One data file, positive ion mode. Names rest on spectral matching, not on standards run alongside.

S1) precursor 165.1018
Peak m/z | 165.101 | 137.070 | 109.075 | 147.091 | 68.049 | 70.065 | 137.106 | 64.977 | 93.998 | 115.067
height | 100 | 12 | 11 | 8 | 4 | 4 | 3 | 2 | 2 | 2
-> C9H13N2O+; most likely C9H12N2O as [M+H]+. No structure assigned. Estimated probability 0.75. Retention 6.3 min. Collision energy 35.
Peak assignments: 165.101: precursor; 147.091: C9H11N2+; 137.106: C8H13N2+; 137.070: C7H9N2O+; 109.075: C6H9N2+; 70.065: C4H8N+; 68.049: C4H6N+

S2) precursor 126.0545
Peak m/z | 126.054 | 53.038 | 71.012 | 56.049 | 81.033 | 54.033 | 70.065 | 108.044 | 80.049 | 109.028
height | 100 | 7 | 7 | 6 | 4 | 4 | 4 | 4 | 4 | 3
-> Ion formula C6H8NO2+; adduct and structure open. Estimated probability 1.00. Retention 6.3 min. Collision energy 35.
Peak assignments: 126.054: precursor; 109.028: C6H5O2+; 108.044: C6H6NO+; 81.033: C5H5O+; 80.049: C5H6N+; 71.012: C3H3O2+; 70.065: C4H8N+; 56.049: C3H6N+; 54.033: C3H4N+; 53.038: C4H5+

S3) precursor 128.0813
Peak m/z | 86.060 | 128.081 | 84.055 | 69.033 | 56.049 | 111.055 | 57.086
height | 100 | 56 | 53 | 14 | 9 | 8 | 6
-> Ion formula C5H10N3O+; adduct and structure open. Estimated probability 1.00. Retention 6.5 min. Collision energy 35.
Peak assignments: 128.081: precursor; 111.055: C5H7N2O+; 86.060: C4H8NO+; 84.055: C3H6N3+; 69.033: C4H5O+; 56.049: C3H6N+

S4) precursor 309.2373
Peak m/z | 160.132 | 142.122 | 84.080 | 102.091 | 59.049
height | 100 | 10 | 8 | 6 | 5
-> C14H33N2O5+; most likely C14H32N2O5 as [M+H]+. No structure assigned. Likely class: Organonitrogen compounds. Estimated probability 0.96. Retention 6.6 min. Collision energy 35.
Peak assignments: 160.132: C8H18NO2+; 142.122: C8H16NO+; 102.091: C5H12NO+; 84.080: C5H10N+; 59.049: C3H7O+
Possible structures for C14H32N2O5 [M+H]+ (probability): CC(O)CN(CC[N+]([O-])(CC(C)O)CC(C)O)CC(C)O (in silico) 12%; CC(O)CN(CCN(CC(C)O)CC(O)CO)CC(C)O (in silico) 6%; other 82%

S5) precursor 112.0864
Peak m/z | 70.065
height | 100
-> Ion formula C5H10N3+; adduct and structure open. Estimated probability 0.99. Retention 6.3 min. Collision energy 35.
Peak assignments: 70.065: C4H8N+

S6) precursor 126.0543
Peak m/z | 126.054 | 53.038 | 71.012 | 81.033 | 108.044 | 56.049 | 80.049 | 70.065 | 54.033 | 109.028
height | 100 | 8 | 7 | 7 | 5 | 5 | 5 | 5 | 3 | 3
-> C6H8NO2+; most likely C6H7NO2 as [M+H]+. No structure assigned. Estimated probability 0.99. Retention 6.4 min. Collision energy 35.
Peak assignments: 126.054: precursor; 109.028: C6H5O2+; 108.044: C6H6NO+; 81.033: C5H5O+; 80.049: C5H6N+; 71.012: C3H3O2+; 70.065: C4H8N+; 56.049: C3H6N+; 54.033: C3H4N+; 53.038: C4H5+
Possible structures for C6H7NO2 [M+H]+ (probability): 2-methyl-4H-1,4-oxazepin-5-one, CC1=CNC(=O)C=CO1 6%; Cc1occc(=O)c1N (in silico) 4%; Cc1c(N)occc1=O (in silico) 3%; other 87%

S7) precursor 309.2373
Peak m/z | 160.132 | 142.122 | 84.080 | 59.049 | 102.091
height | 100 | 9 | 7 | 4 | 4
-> C14H33N2O5+; most likely C14H32N2O5 as [M+H]+. No structure assigned. Likely class: Organonitrogen compounds. Estimated probability 0.96. Retention 6.5 min. Collision energy 35.
Peak assignments: 160.132: C8H18NO2+; 142.122: C8H16NO+; 102.091: C5H12NO+; 84.080: C5H10N+; 59.049: C3H7O+
Possible structures for C14H32N2O5 [M+H]+ (probability): CC(O)CN(CC[N+]([O-])(CC(C)O)CC(C)O)CC(C)O (in silico) 12%; CC(O)CN(CCN(CC(C)O)CC(O)CO)CC(C)O (in silico) 6%; other 82%

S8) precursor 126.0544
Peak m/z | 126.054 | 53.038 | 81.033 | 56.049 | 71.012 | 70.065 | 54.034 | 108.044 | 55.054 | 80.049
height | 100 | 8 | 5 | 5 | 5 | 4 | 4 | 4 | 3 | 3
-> C6H8NO2+; most likely C6H7NO2 as [M+H]+. No structure assigned. Estimated probability 0.98. Retention 6.5 min. Collision energy 35.
Peak assignments: 126.054: precursor; 108.044: C6H6NO+; 81.033: C5H5O+; 80.049: C5H6N+; 71.012: C3H3O2+; 70.065: C4H8N+; 56.049: C3H6N+; 55.054: C4H7+; 54.034: C3H4N+; 53.038: C4H5+
Possible structures for C6H7NO2 [M+H]+ (probability): 2-methyl-4H-1,4-oxazepin-5-one, CC1=CNC(=O)C=CO1 6%; Cc1occc(=O)c1N (in silico) 4%; Cc1c(N)occc1=O (in silico) 3%; other 87%

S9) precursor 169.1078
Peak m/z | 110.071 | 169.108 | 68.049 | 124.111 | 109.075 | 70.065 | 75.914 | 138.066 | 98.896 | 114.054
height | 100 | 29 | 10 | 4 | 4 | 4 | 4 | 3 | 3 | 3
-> C7H13N4O+; most likely C7H12N4O as [M+H]+. No structure assigned. Estimated probability 0.96. Retention 6.6 min. Collision energy 35.
Peak assignments: 169.108: precursor; 110.071: C5H8N3+; 109.075: C6H9N2+; 68.049: C4H6N+

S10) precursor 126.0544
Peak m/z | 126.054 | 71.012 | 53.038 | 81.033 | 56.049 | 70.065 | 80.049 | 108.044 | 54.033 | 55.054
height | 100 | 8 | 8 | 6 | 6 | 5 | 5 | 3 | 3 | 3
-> Ion formula C6H8NO2+; adduct and structure open. Possibly formed in the source. Estimated probability 1.00. Retention 6.3 min. Collision energy 35.
Peak assignments: 126.054: precursor; 108.044: C6H6NO+; 81.033: C5H5O+; 80.049: C5H6N+; 71.012: C3H3O2+; 70.065: C4H8N+; 56.049: C3H6N+; 55.054: C4H7+; 54.033: C3H4N+; 53.038: C4H5+

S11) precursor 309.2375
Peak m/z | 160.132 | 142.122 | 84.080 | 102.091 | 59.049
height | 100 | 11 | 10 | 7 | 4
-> C14H33N2O5+; most likely C14H32N2O5 as [M+H]+. No structure assigned. Likely class: Organonitrogen compounds. Estimated probability 0.96. Retention 6.5 min. Collision energy 35.
Peak assignments: 160.132: C8H18NO2+; 142.122: C8H16NO+; 102.091: C5H12NO+; 84.080: C5H10N+; 59.049: C3H7O+
Possible structures for C14H32N2O5 [M+H]+ (probability): CC(O)CN(CC[N+]([O-])(CC(C)O)CC(C)O)CC(C)O (in silico) 12%; CC(O)CN(CCN(CC(C)O)CC(O)CO)CC(C)O (in silico) 6%; other 82%

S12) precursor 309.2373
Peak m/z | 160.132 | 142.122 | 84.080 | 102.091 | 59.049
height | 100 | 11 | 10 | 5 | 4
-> C14H33N2O5+; most likely C14H32N2O5 as [M+H]+. No structure assigned. Likely class: Organonitrogen compounds. Estimated probability 0.96. Retention 6.4 min. Collision energy 35.
Peak assignments: 160.132: C8H18NO2+; 142.122: C8H16NO+; 102.091: C5H12NO+; 84.080: C5H10N+; 59.049: C3H7O+
Possible structures for C14H32N2O5 [M+H]+ (probability): CC(O)CN(CC[N+]([O-])(CC(C)O)CC(C)O)CC(C)O (in silico) 12%; CC(O)CN(CCN(CC(C)O)CC(O)CO)CC(C)O (in silico) 6%; other 82%

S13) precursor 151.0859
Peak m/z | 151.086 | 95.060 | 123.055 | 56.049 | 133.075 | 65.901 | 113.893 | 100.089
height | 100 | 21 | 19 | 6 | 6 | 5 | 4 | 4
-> Ion formula C8H11N2O+; adduct and structure open. Estimated probability 1.00. Retention 6.2 min. Collision energy 35.
Peak assignments: 151.086: precursor; 133.075: C8H9N2+; 123.055: C6H7N2O+; 95.060: C5H7N2+; 56.049: C3H6N+

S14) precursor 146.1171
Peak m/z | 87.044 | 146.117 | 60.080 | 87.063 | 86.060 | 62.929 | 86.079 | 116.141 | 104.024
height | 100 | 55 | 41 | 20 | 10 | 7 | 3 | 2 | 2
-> Ion formula C7H16NO2+; adduct and structure open. Estimated probability 1.00. Retention 6.6 min. Collision energy 35.
Peak assignments: 146.117: precursor; 87.044: C4H7O2+; 86.060: C4H8NO+; 60.080: C3H10N+

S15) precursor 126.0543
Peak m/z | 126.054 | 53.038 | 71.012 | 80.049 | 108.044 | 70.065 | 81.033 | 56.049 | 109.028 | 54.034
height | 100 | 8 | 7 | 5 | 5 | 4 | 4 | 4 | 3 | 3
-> C6H8NO2+; most likely C6H7NO2 as [M+H]+. No structure assigned. Estimated probability 0.98. Retention 6.4 min. Collision energy 35.
Peak assignments: 126.054: precursor; 109.028: C6H5O2+; 108.044: C6H6NO+; 81.033: C5H5O+; 80.049: C5H6N+; 71.012: C3H3O2+; 70.065: C4H8N+; 56.049: C3H6N+; 54.034: C3H4N+; 53.038: C4H5+
Possible structures for C6H7NO2 [M+H]+ (probability): 2-methyl-4H-1,4-oxazepin-5-one, CC1=CNC(=O)C=CO1 6%; Cc1occc(=O)c1N (in silico) 4%; Cc1c(N)occc1=O (in silico) 3%; other 87%

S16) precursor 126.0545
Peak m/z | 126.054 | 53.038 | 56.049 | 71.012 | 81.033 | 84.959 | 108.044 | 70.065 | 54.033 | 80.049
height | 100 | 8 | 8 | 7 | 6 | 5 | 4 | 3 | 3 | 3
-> Ion formula C6H8NO2+; adduct and structure open. Possibly formed in the source. Estimated probability 1.00. Retention 6.6 min. Collision energy 35.
Peak assignments: 126.054: precursor; 108.044: C6H6NO+; 81.033: C5H5O+; 80.049: C5H6N+; 71.012: C3H3O2+; 70.065: C4H8N+; 56.049: C3H6N+; 54.033: C3H4N+; 53.038: C4H5+

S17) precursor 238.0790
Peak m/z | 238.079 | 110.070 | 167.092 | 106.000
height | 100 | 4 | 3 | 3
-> C8H13N3NaO4+; most likely C8H13N3O4 as [M+Na]+. No structure assigned. Likely class: Carboxylic acids and derivatives. This ion alone may not settle the call. Estimated probability 0.93. Retention 6.6 min. Collision energy 35.
Peak assignments: 238.079: precursor; 110.070: C5H8N3+

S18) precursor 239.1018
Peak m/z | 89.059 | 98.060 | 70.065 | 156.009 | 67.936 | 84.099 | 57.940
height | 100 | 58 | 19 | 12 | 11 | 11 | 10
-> Ion formula C11H15N2O4+; adduct and structure open. Estimated probability 0.98. Retention 6.3 min. Collision energy 35.
Peak assignments: 98.060: C5H8NO+; 89.059: C4H9O2+; 70.065: C4H8N+

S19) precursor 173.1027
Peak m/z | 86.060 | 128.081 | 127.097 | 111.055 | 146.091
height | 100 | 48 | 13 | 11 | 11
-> C6H13N4O2+; most likely C6H12N4O2 as [M+H]+. No structure assigned. Likely class: Carboxylic acids and derivatives. Estimated probability 0.95. Retention 6.6 min. Collision energy 35.
Peak assignments: 146.091: C5H12N3O2+; 128.081: C5H10N3O+; 127.097: C5H11N4+; 111.055: C5H7N2O+; 86.060: C4H8NO+

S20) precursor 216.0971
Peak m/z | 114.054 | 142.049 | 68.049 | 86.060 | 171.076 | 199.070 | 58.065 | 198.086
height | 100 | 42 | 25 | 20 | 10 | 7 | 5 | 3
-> C8H14N3O4+; most likely C8H13N3O4 as [M+H]+. No structure assigned. Likely class: Carboxylic acids and derivatives. Estimated probability 0.99. Retention 6.6 min. Collision energy 35.
Peak assignments: 199.070: C8H11N2O4+; 171.076: C7H11N2O3+; 142.049: C6H8NO3+; 114.054: C5H8NO2+; 86.060: C4H8NO+; 68.049: C4H6N+; 58.065: C3H8N+
Possible structures for C8H13N3O4 [M+H]+ (probability): NC(=O)CNC(=O)C1CC(O)CN1C=O (in silico) 12%; NC(=O)CNC(=O)CN1CC(O)CC1=O 4%; other 84%

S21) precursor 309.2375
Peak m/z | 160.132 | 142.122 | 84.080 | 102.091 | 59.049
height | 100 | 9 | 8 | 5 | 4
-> C14H33N2O5+; most likely C14H32N2O5 as [M+H]+. No structure assigned. Likely class: Organonitrogen compounds. Estimated probability 0.96. Retention 6.6 min. Collision energy 35.
Peak assignments: 160.132: C8H18NO2+; 142.122: C8H16NO+; 102.091: C5H12NO+; 84.080: C5H10N+; 59.049: C3H7O+
Possible structures for C14H32N2O5 [M+H]+ (probability): CC(O)CN(CC[N+]([O-])(CC(C)O)CC(C)O)CC(C)O (in silico) 12%; CC(O)CN(CCN(CC(C)O)CC(O)CO)CC(C)O (in silico) 6%; other 82%

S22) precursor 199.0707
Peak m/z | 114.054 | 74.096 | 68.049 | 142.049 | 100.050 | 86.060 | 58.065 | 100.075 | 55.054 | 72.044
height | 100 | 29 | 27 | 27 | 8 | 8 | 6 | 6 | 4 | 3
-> Ion formula C8H11N2O4+; adduct and structure open. Estimated probability 0.98. Retention 6.6 min. Collision energy 35.
Peak assignments: 142.049: C6H8NO3+; 114.054: C5H8NO2+; 100.075: C5H10NO+; 86.060: C4H8NO+; 68.049: C4H6N+; 58.065: C3H8N+; 55.054: C4H7+

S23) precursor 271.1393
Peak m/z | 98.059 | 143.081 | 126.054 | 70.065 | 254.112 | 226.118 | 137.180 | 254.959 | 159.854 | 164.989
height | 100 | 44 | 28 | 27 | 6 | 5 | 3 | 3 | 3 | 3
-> C11H19N4O4+; most likely C11H18N4O4 as [M+H]+. No structure assigned. Likely class: Carboxylic acids and derivatives. Estimated probability 0.82. Retention 6.3 min. Collision energy 35.
Peak assignments: 254.112: C11H16N3O4+; 226.118: C10H16N3O3+; 143.081: C6H11N2O2+; 126.054: C6H8NO2+; 98.059: C5H8NO+; 70.065: C4H8N+

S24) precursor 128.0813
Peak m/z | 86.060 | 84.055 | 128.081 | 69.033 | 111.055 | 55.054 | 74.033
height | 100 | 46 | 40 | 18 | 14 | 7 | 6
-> Ion formula C5H10N3O+; adduct and structure open. Estimated probability 1.00. Retention 6.5 min. Collision energy 35.
Peak assignments: 128.081: precursor; 111.055: C5H7N2O+; 86.060: C4H8NO+; 84.055: C3H6N3+; 69.033: C4H5O+; 55.054: C4H7+

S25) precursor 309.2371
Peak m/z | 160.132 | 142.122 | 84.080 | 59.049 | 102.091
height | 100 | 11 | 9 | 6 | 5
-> C14H33N2O5+; most likely C14H32N2O5 as [M+H]+. No structure assigned. Likely class: Organonitrogen compounds. Estimated probability 0.96. Retention 6.4 min. Collision energy 35.
Peak assignments: 160.132: C8H18NO2+; 142.122: C8H16NO+; 102.091: C5H12NO+; 84.080: C5H10N+; 59.049: C3H7O+
Possible structures for C14H32N2O5 [M+H]+ (probability): CC(O)CN(CC[N+]([O-])(CC(C)O)CC(C)O)CC(C)O (in silico) 12%; CC(O)CN(CCN(CC(C)O)CC(O)CO)CC(C)O (in silico) 6%; other 82%

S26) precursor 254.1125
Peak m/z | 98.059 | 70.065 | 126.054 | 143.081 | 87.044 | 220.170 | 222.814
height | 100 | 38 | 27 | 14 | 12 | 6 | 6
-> Ion formula C11H16N3O4+; adduct and structure open. Likely class: Carboxylic acids and derivatives. Estimated probability 1.00. Retention 6.3 min. Collision energy 35.
Peak assignments: 143.081: C6H11N2O2+; 126.054: C6H8NO2+; 98.059: C5H8NO+; 87.044: C4H7O2+; 70.065: C4H8N+

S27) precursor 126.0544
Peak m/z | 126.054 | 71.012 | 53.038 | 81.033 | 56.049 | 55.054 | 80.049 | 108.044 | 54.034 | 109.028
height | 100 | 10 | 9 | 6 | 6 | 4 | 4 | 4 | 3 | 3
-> C6H8NO2+; most likely C6H7NO2 as [M+H]+. No structure assigned. Estimated probability 0.98. Retention 6.5 min. Collision energy 35.
Peak assignments: 126.054: precursor; 109.028: C6H5O2+; 108.044: C6H6NO+; 81.033: C5H5O+; 80.049: C5H6N+; 71.012: C3H3O2+; 56.049: C3H6N+; 55.054: C4H7+; 54.034: C3H4N+; 53.038: C4H5+
Possible structures for C6H7NO2 [M+H]+ (probability): 2-methyl-4H-1,4-oxazepin-5-one, CC1=CNC(=O)C=CO1 6%; Cc1occc(=O)c1N (in silico) 4%; Cc1c(N)occc1=O (in silico) 3%; other 87%

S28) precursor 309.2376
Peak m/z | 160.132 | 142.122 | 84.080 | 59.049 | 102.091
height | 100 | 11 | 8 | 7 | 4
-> C14H33N2O5+; most likely C14H32N2O5 as [M+H]+. No structure assigned. Likely class: Organonitrogen compounds. Estimated probability 0.96. Retention 6.3 min. Collision energy 35.
Peak assignments: 160.132: C8H18NO2+; 142.122: C8H16NO+; 102.091: C5H12NO+; 84.080: C5H10N+; 59.049: C3H7O+
Possible structures for C14H32N2O5 [M+H]+ (probability): CC(O)CN(CC[N+]([O-])(CC(C)O)CC(C)O)CC(C)O (in silico) 12%; CC(O)CN(CCN(CC(C)O)CC(O)CO)CC(C)O (in silico) 6%; other 82%

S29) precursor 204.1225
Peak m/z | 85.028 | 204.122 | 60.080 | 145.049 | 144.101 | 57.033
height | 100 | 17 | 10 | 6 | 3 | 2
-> Putatively Acetylcarnitine (C9H17NO4, [M+H]+): CC(=O)OC(CC(=O)[O-])C[N+](C)(C)C In shorthand, CAR 2:0. Regioisomers cannot be ruled out by MS2. Compound class: Fatty Acyls. Retention 6.3 min. Collision energy 35.
Peak assignments: 204.122: precursor; 145.049: C6H9O4+; 144.101: C7H14NO2+; 85.028: C4H5O2+ acylcarnitine marker; 60.080: C3H10N+ protonated trimethylamine; 57.033: C3H5O+

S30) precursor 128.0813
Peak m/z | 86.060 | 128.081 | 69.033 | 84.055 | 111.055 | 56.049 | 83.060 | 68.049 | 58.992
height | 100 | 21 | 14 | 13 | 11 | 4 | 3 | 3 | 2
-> Ion formula C5H10N3O+; adduct and structure open. Estimated probability 1.00. Retention 6.6 min. Collision energy 35.
Peak assignments: 128.081: precursor; 111.055: C5H7N2O+; 86.060: C4H8NO+; 84.055: C3H6N3+; 69.033: C4H5O+

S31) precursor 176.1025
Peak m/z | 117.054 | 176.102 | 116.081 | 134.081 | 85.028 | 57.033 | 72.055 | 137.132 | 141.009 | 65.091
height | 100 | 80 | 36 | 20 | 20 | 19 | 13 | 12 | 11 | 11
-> C6H14N3O3+; most likely C6H13N3O3 as [M+H]+. No structure assigned. Estimated probability 0.97. Retention 6.3 min. Collision energy 35.
Peak assignments: 176.102: precursor; 134.081: C5H12NO3+; 117.054: C5H9O3+; 116.081: C4H10N3O+; 85.028: C4H5O2+; 57.033: C3H5O+
Possible structures for C6H13N3O3 [M+H]+ (probability): COC(=O)C(O)CCN=C(N)N (in silico) 10%; other 90%

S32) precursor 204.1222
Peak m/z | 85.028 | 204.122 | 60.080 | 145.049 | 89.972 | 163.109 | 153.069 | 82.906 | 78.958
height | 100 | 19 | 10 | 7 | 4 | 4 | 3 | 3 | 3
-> Ion formula C9H18NO4+; adduct and structure open. Likely class: Carboxylic acids and derivatives. Estimated probability 1.00. Retention 6.4 min. Collision energy 35.
Peak assignments: 204.122: precursor; 145.049: C6H9O4+; 85.028: C4H5O2+; 60.080: C3H10N+

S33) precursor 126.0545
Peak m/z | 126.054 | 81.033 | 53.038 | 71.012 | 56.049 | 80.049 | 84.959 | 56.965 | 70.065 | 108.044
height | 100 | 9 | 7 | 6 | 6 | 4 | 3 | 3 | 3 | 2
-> Ion formula C6H8NO2+; adduct and structure open. Possibly formed in the source. Estimated probability 1.00. Retention 6.6 min. Collision energy 35.
Peak assignments: 126.054: precursor; 108.044: C6H6NO+; 81.033: C5H5O+; 80.049: C5H6N+; 71.012: C3H3O2+; 70.065: C4H8N+; 56.049: C3H6N+; 53.038: C4H5+

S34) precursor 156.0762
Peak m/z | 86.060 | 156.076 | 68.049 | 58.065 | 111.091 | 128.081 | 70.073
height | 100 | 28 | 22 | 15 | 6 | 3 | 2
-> C6H10N3O2+; most likely C6H9N3O2 as [M+H]+. No structure assigned. Estimated probability 0.99. Retention 6.6 min. Collision energy 35.
Peak assignments: 156.076: precursor; 86.060: C4H8NO+; 68.049: C4H6N+; 58.065: C3H8N+

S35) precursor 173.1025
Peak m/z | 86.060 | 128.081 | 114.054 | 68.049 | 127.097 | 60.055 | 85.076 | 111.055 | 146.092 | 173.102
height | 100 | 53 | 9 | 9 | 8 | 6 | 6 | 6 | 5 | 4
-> C6H13N4O2+; most likely C6H12N4O2 as [M+H]+. No structure assigned. Likely class: Carboxylic acids and derivatives. Estimated probability 0.96. Retention 6.5 min. Collision energy 35.
Peak assignments: 173.102: precursor; 146.092: C5H12N3O2+; 128.081: C5H10N3O+; 127.097: C5H11N4+; 114.054: C5H8NO2+; 111.055: C5H7N2O+; 86.060: C4H8NO+; 85.076: C4H9N2+; 68.049: C4H6N+

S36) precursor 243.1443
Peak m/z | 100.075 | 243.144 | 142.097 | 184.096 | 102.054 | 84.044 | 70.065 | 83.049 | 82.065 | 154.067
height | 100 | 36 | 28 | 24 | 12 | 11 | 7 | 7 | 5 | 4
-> C10H19N4O3+; most likely C10H18N4O3 as [M+H]+. No structure assigned. Estimated probability 0.94. Retention 6.3 min. Collision energy 35.
Peak assignments: 243.144: precursor; 184.096: C9H14NO3+; 142.097: C6H12N3O+; 102.054: C4H8NO2+; 100.075: C5H10NO+; 84.044: C4H6NO+; 83.049: C5H7O+; 82.065: C5H8N+; 70.065: C4H8N+
Possible structures for C10H18N4O3 [M+H]+ (probability): NC(N)=NCCCCC(=O)NC1CCOC1=O (in silico) 13%; other 87%

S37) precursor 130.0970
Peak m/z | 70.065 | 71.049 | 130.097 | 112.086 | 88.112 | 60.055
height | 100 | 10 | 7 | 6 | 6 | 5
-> C5H12N3O+; most likely C5H11N3O as [M+H]+. No structure assigned. Estimated probability 0.88. Retention 6.3 min. Collision energy 35.
Peak assignments: 130.097: precursor; 112.086: C5H10N3+; 71.049: C4H7O+; 70.065: C4H8N+
Possible structures for C5H11N3O [M+H]+ (probability): 4-guanidinobutanal, N=C(N)NCCCC=O 30%; 2-hydroxypyrrolidine-1-carboximidamide, N=C(N)N1CCCC1O 15%; other 55%

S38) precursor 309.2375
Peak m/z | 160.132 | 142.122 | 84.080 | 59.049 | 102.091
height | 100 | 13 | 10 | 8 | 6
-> C14H33N2O5+; most likely C14H32N2O5 as [M+H]+. No structure assigned. Likely class: Organonitrogen compounds. Estimated probability 0.96. Retention 6.3 min. Collision energy 35.
Peak assignments: 160.132: C8H18NO2+; 142.122: C8H16NO+; 102.091: C5H12NO+; 84.080: C5H10N+; 59.049: C3H7O+
Possible structures for C14H32N2O5 [M+H]+ (probability): CC(O)CN(CC[N+]([O-])(CC(C)O)CC(C)O)CC(C)O (in silico) 12%; CC(O)CN(CCN(CC(C)O)CC(O)CO)CC(C)O (in silico) 6%; other 82%

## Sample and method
Sample origin: Homo sapiens
MS platform: Obitrap ID-X Tribrid
Decomposition stage: Skeletonised
Time: 834 days post-mortem
Method: HILIC, positive ESI, metabolomics
Material: tibial bone
Clinical group: deceased body donor
Project: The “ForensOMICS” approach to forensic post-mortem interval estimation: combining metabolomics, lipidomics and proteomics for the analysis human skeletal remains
